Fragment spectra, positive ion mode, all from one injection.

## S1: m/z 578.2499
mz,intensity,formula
576.3192,330,
575.3182,487,
448.2609,98,
447.2573,158,
447.1527,87,C17H27N4O8S+ (C6H13NO2 lost)
429.2164,81,
428.2126,168,
363.1753,95,
358.1609,102,
332.1245,108,
331.1610,117,
314.1689,239,
266.1223,109,
261.0893,103,
247.1295,198,C10H19N2O5+
245.1289,84,
245.0752,149,
227.0672,131,
226.1198,89,
217.1215,194,C14H17O2+
217.0803,108,
203.0845,579,
201.1236,80,C9H17N2O3+
183.1483,87,C10H19N2O+
175.0897,999,C7H15N2OS+
155.0836,97,C12H11+
132.1019,131,C6H14NO2+
127.0868,540,C6H11N2O+
What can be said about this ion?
C23H40N5O10S+; most likely C23H39N5O10S as [M+H]+. No structure assigned. Class: Carboxylic acids and derivatives. Estimated probability 0.98. RT 185 s.

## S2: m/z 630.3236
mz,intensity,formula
630.3246,290,C30H44N7O8+ (precursor)
484.2552,43,C25H34N5O5+ (C5H10N2O3 lost)
456.2618,22,
391.1978,119,
387.2032,69,
369.1944,60,C13H29N4O8+
359.2058,33,
337.1858,27,
245.1314,153,
244.1291,999,
240.1342,65,C11H18N3O3+
227.1030,54,
222.1236,26,
147.0756,163,C5H11N2O3+
129.1024,47,C6H13N2O+
Identity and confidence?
C30H44N7O8+; most likely C30H43N7O8 as [M+H]+. No structure assigned. Estimated probability 0.99. RT 183 s.
Chance of each structure for C30H43N7O8 [M+H]+: NCCCCC(NC(=O)C1CCC(=O)N1)C(=O)NC(Cc1ccccc1)C(=O)N1CCCC1C(=O)NC(CCC(N)=O)C(=O)O (in silico): 23% | something else: 77%

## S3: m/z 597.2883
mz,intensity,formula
466.1918,25,
421.1706,21,
370.1414,40,
369.1394,190,C15H21N4O7+
352.1112,20,
339.2017,45,
258.1094,53,
241.0824,130,
240.0980,23,
230.1579,121,
229.1541,999,C11H21N2O3+
213.0863,48,
209.0933,73,
208.1064,24,
195.0762,48,C9H11N2O3+
183.1490,57,C10H19N2O+
181.0975,75,C9H13N2O2+
167.0789,30,
132.1020,21,
101.0708,68,C4H9N2O+
Annotation?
C26H41N6O10+; most likely C26H40N6O10 as [M+H]+. No structure assigned. Estimated probability 0.94. RT 185 s.
Chance of each structure for C26H40N6O10 [M+H]+: CCC(C)C(NC(=O)C1CCCN1C(=O)C(CCC(N)=O)NC(=O)C(CCC(=O)O)NC(=O)C1CCC(=O)N1)C(=O)O (in silico): 11% | CC(C)CC(NC(=O)C1CCCN1C(=O)C(CCC(N)=O)NC(=O)C(CCC(=O)O)NC(=O)C1CCC(=O)N1)C(=O)O (in silico): 3% | something else: 86%

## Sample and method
Organism or sample type: Staphylococcus aureus
Acquired on: impact
This injection: medium: RPMI + 10% LB; method: positive polarity, MS2; strain: TCH1516; time: 4.0 h
Project: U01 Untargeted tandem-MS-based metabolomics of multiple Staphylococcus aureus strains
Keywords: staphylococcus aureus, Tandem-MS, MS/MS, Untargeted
